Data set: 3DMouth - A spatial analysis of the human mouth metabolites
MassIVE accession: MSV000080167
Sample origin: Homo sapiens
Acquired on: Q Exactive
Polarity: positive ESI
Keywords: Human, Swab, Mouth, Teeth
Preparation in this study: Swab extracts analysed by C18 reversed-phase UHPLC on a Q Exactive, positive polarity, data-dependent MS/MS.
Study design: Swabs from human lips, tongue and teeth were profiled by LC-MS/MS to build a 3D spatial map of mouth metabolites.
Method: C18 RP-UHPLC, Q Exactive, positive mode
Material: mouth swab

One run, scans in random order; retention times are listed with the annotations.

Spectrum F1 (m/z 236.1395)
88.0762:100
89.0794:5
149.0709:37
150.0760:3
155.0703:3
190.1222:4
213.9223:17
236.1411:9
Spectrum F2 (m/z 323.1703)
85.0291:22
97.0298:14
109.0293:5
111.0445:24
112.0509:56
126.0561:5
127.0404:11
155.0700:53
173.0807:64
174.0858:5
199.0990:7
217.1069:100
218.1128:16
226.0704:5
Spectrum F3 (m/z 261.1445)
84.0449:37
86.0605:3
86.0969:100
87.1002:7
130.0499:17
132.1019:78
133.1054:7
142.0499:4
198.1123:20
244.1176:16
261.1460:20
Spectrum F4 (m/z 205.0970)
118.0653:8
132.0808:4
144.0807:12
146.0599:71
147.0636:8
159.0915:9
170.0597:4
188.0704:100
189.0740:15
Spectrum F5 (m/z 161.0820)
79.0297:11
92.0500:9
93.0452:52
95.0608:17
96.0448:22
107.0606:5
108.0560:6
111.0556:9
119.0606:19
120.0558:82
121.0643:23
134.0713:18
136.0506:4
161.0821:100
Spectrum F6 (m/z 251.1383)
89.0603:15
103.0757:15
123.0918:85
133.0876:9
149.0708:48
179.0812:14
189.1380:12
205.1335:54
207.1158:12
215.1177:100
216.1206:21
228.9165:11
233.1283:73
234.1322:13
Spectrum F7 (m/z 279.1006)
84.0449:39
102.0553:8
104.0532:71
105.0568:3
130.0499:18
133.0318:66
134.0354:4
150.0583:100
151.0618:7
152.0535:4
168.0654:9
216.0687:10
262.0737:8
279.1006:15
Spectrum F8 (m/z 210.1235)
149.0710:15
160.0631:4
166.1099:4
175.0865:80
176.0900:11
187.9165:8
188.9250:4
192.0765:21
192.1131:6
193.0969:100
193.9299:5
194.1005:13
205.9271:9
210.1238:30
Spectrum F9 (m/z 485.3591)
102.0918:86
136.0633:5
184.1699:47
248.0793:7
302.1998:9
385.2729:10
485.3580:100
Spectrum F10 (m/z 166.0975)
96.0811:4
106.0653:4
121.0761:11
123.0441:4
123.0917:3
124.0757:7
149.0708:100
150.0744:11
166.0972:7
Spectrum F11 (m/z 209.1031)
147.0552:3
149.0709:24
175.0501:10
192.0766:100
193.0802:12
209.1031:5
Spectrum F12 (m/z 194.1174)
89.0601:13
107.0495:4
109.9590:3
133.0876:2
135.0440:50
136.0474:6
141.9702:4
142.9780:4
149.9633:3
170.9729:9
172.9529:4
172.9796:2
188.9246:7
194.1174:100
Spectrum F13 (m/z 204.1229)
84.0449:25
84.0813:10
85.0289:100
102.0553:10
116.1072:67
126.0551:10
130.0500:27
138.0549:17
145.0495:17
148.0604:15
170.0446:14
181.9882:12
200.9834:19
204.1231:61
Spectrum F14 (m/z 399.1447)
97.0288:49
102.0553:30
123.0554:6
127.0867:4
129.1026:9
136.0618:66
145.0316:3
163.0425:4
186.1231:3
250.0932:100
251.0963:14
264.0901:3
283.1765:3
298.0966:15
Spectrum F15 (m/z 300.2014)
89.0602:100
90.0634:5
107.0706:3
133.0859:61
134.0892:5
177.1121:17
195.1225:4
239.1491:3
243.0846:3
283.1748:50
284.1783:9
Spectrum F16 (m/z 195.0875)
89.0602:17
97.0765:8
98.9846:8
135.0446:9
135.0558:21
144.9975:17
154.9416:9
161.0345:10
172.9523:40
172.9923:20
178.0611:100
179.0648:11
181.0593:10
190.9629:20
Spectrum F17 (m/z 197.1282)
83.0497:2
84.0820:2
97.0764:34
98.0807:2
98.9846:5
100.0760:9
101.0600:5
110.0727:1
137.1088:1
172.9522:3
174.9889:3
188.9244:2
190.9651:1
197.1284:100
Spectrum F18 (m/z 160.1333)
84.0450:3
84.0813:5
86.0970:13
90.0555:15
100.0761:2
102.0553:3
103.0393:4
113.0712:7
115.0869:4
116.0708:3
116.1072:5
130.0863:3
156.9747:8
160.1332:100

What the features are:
F1 (236.1395): C12H18N3O2+; most likely C12H17N3O2 as [M+H]+. No structure assigned. Retention 0.95 min.
Structure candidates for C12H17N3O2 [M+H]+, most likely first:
  N-(3-amino-4-methylphenyl)morpholine-4-carboxamide, Cc1ccc(NC(=O)N2CCOCC2)cc1N (0.23)
  N-(5-amino-2-methylphenyl)morpholine-4-carboxamide, Cc1ccc(N)cc1NC(=O)N1CCOCC1 (0.05)
  something else (0.72)
Fragment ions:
  236.1411 C12H18N3O2+ precursor
  149.0709 C8H9N2O+ (loss of C4H9NO)
  88.0762 C4H10NO+ (loss of C8H8N2O)
F2 (323.1703): The ion is C14H27O8+. Likely class: Fatty Acyls. Retention 0.27 min.
Fragment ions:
  217.1069 C10H17O5+ (loss of C4H10O3)
  173.0807 C8H13O4+ (loss of C6H14O4)
  111.0445 C6H7O2+
  109.0293 C6H5O2+
  85.0291 C4H5O2+
F3 (261.1445): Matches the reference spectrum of gamma-Glutamylleucine. Formula C11H20N2O5, ion [M+H]+, structure CC(C)CC(N=C(O)CCC(N)C(=O)O)C(=O)O. Isomers are not excluded. Retention 1.11 min.
Fragment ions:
  261.1460 C11H21N2O5+ precursor
  244.1176 C11H18NO5+ (loss of NH3)
  198.1123 C10H16NO3+ (loss of CH5NO2)
  142.0499 C6H8NO3+ (loss of C5H13NO2)
  132.1019 C6H14NO2+ (loss of C5H7NO3)
  130.0499 C5H8NO3+ (loss of C6H13NO2)
  86.0969 C5H12N+ (loss of C6H9NO5)
  86.0605 C4H8NO+ (loss of C7H13NO4)
  84.0449 C4H6NO+ (loss of C7H15NO4)
F4 (205.0970): Level 2: Tryptophan | C11H12N2O2 | [M+H]+ | NC(Cc1c[nH]c2ccccc12)C(=O)O Could also be O=C(O)CNCc1c[nH]c2ccccc12. Retention 0.97 min.
Fragment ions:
  188.0704 C11H10NO2+ (loss of NH3)
  170.0597 C11H8NO+ (loss of H2O + NH3)
  159.0915 C10H11N2+ (loss of CH2O2)
  146.0599 C9H8NO+ (loss of C2H5NO)
  144.0807 C10H10N+ (loss of CH3NO2)
  132.0808 C9H10N+ (loss of C2H3NO2)
  118.0653 C8H8N+ (loss of C3H5NO2)
F5 (161.0820): The ion is C8H9N4+. Retention 0.04 min.
Fragment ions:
  161.0821 C8H9N4+ precursor
  134.0713 C7H8N3+ (loss of HCN)
  121.0643 C6H7N3+•
  120.0558 C6H6N3+ (loss of C2H3N)
  119.0606 C7H7N2+ (loss of CH2N2)
  108.0560 C5H6N3+ (loss of C3H3N)
  107.0606 C6H7N2+ (loss of C2H2N2)
  95.0608 C5H7N2+ (loss of C3H2N2)
  93.0452 C5H5N2+ (loss of C3H4N2)
  92.0500 C6H6N+ (loss of C2H3N3)
  79.0297 C4H3N2+ (loss of C4H6N2)
F6 (251.1383): C13H19N2O3+; most likely C13H18N2O3 as [M+H]+. No structure assigned. Estimated probability 0.91. Retention 1.62 min.
Fragment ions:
  233.1283 C13H17N2O2+ (loss of H2O)
  215.1177 C13H15N2O+ (loss of 2 H2O)
  205.1335 C12H17N2O+ (loss of CH2O2)
  179.0812 C9H11N2O2+ (loss of C4H8O)
  149.0708 C8H9N2O+ (loss of C5H10O2)
  123.0918 C7H11N2+ (loss of C6H8O3)
  103.0757 C5H11O2+ (loss of C8H8N2O)
F7 (279.1006): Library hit: gamma-Glutamylmethionine; C10H18N2O5S; [M+H]+; CSCCC(N=C(O)CCC(N)C(=O)O)C(=O)O. Retention 0.55 min.
Fragment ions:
  279.1006 C10H19N2O5S+ precursor
  262.0737 C10H16NO5S+ (loss of NH3)
  216.0687 C9H14NO3S+ (loss of CH5NO2)
  168.0654 C8H10NO3+ (loss of C2H9NO2S)
  150.0583 C5H12NO2S+ (loss of C5H7NO3)
  133.0318 C5H9O2S+ (loss of C5H10N2O3)
  130.0499 C5H8NO3+ (loss of C5H11NO2S)
  104.0532 C4H10NS+ (loss of C6H9NO5)
  102.0553 C4H8NO2+ (loss of C6H11NO3S)
  84.0449 C4H6NO+ (loss of C6H13NO4S)
F8 (210.1235): C10H16N3O2+; most likely C10H15N3O2 as [M+H]+. No structure assigned. Estimated probability 0.98. Retention 0.55 min.
Fragment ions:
  210.1238 C10H16N3O2+ precursor
  193.0969 C10H13N2O2+ (loss of NH3)
  192.1131 C10H14N3O+ (loss of H2O)
  175.0865 C10H11N2O+ (loss of H2O + NH3)
  149.0710 C8H9N2O+ (loss of C2H7NO)
F9 (485.3591): C26H49N2O6+; most likely C26H48N2O6 as [M+H]+. No structure assigned. Likely class: Piperidines. Estimated probability 0.98. Retention 1.10 min.
Structure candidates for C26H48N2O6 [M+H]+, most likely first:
  CC1(C)CC(OC(=O)CCC(=O)OC2CC(C)(C)N(CCO)C(C)(C)C2)CC(C)(C)N1CCO (0.49)
  CCON1C(C)(C)CC(OC(=O)CCC(=O)OC2CC(C)(C)N(OCC)C(C)(C)C2)CC1(C)C (0.05)
  something else (0.46)
Fragment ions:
  485.3580 C26H49N2O6+ precursor
  385.2729 C25H37O3+ (loss of CH12N2O3)
  184.1699 C11H22NO+
  102.0918 C5H12NO+
F10 (166.0975): C8H12N3O+; most likely C8H11N3O as [M+H]+. No structure assigned. Retention 0.43 min.
Structure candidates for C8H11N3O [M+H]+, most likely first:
  (3-amino-4-methylphenyl)urea, Cc1ccc(NC(N)=O)cc1N (0.25)
  (5-amino-2-methylphenyl)urea, Cc1ccc(N)cc1NC(N)=O (0.11)
  (3-amino-2-methylphenyl)urea, Cc1c(N)cccc1NC(N)=O (0.03)
  something else (0.61)
Fragment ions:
  166.0972 C8H12N3O+ precursor
  149.0708 C8H9N2O+ (loss of NH3)
  124.0757 C7H10NO+ (loss of CH2N2)
  121.0761 C7H9N2+ (loss of CH3NO)
  96.0811 C6H10N+ (loss of C2H2N2O)
F11 (209.1031): The ion is C9H13N4O2+. Retention 0.73 min.
Fragment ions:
  209.1031 C9H13N4O2+ precursor
  192.0766 C9H10N3O2+ (loss of NH3)
  149.0709 C8H9N2O+ (loss of CH4N2O)
F12 (194.1174): The ion is C11H16NO2+. Estimated probability 0.99. Retention 0.26 min.
Fragment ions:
  194.1174 C11H16NO2+ precursor
  135.0440 C8H7O2+ (loss of C3H9N)
  107.0495 C7H7O+ (loss of C4H9NO)
F13 (204.1229): The ion is C9H18NO4+. Estimated probability 0.99. Retention 0.39 min.
Fragment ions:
  204.1231 C9H18NO4+ precursor
  148.0604 C5H10NO4+ (loss of C4H8)
  145.0495 C6H9O4+ (loss of C3H9N)
  138.0549 C7H8NO2+ (loss of C2H10O2)
  130.0500 C5H8NO3+ (loss of C4H10O)
  126.0551 C6H8NO2+ (loss of C3H10O2)
  116.1072 C6H14NO+ (loss of C3H4O3)
  102.0553 C4H8NO2+ (loss of C5H10O2)
  85.0289 C4H5O2+ (loss of C5H13NO2)
  84.0813 C5H10N+ (loss of C4H8O4)
  84.0449 C4H6NO+ (loss of C5H12O3)
F14 (399.1447): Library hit: S-adenosyl-L-methionine; C15H22N6O5S; [M+H]+; C[S+](CCC(N)C(=O)[O-])CC1OC(n2cnc3c(N)ncnc32)C(O)C1O. Retention 0.41 min.
Fragment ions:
  298.0966 C11H16N5O3S+ (loss of C4H7NO2)
  250.0932 C10H12N5O3+ (loss of C5H11NO2S)
  136.0618 C5H6N5+ protonated adenine
  102.0553 C4H8NO2+
  97.0288 C5H5O2+
F15 (300.2014): Hexaethylene glycol, OCCOCCOCCOCCOCCOCCO; C12H26O7, [M+NH4]+. No standard was run. Retention 1.56 min.
Structure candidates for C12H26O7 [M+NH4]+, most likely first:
  Hexaethylene glycol, OCCOCCOCCOCCOCCOCCO (0.93)
  something else (0.07)
Fragment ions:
  283.1748 C12H27O7+ (loss of NH3)
  195.1225 C8H19O5+ (loss of C4H11NO2)
  133.0859 C6H13O3+ (loss of C6H17NO4)
  89.0602 C4H9O2+
F16 (195.0875): The ion is C8H11N4O2+. Estimated probability 0.91. Retention 0.53 min.
Fragment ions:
  178.0611 C8H8N3O2+ (loss of NH3)
  135.0558 C7H7N2O+ (loss of CH4N2O)
  97.0765 C5H9N2+ (loss of C3H2N2O2)
F17 (197.1282): C10H17N2O2+; most likely C10H16N2O2 as [M+H]+. No structure assigned. Estimated probability 0.92. Retention 0.55 min.
Fragment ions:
  197.1284 C10H17N2O2+ precursor
  101.0600 C5H9O2+ (loss of C5H8N2)
  100.0760 C5H10NO+ (loss of C5H7NO)
  97.0764 C5H9N2+ (loss of C5H8O2)
  83.0497 C5H7O+ (loss of C5H10N2O)
F18 (160.1333): The ion is C8H18NO2+. Retention 0.34 min.
Fragment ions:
  160.1332 C8H18NO2+ precursor
  130.0863 C6H12NO2+ (loss of C2H6)
  116.1072 C6H14NO+ (loss of C2H4O)
  116.0708 C5H10NO2+ (loss of C3H8)
  102.0553 C4H8NO2+ (loss of C4H10)
  100.0761 C5H10NO+ (loss of C3H8O)
  90.0555 C3H8NO2+ (loss of C5H10)
  86.0970 C5H12N+ (loss of C3H6O2)
  84.0813 C5H10N+ (loss of C3H8O2)
  84.0450 C4H6NO+ (loss of C4H12O)
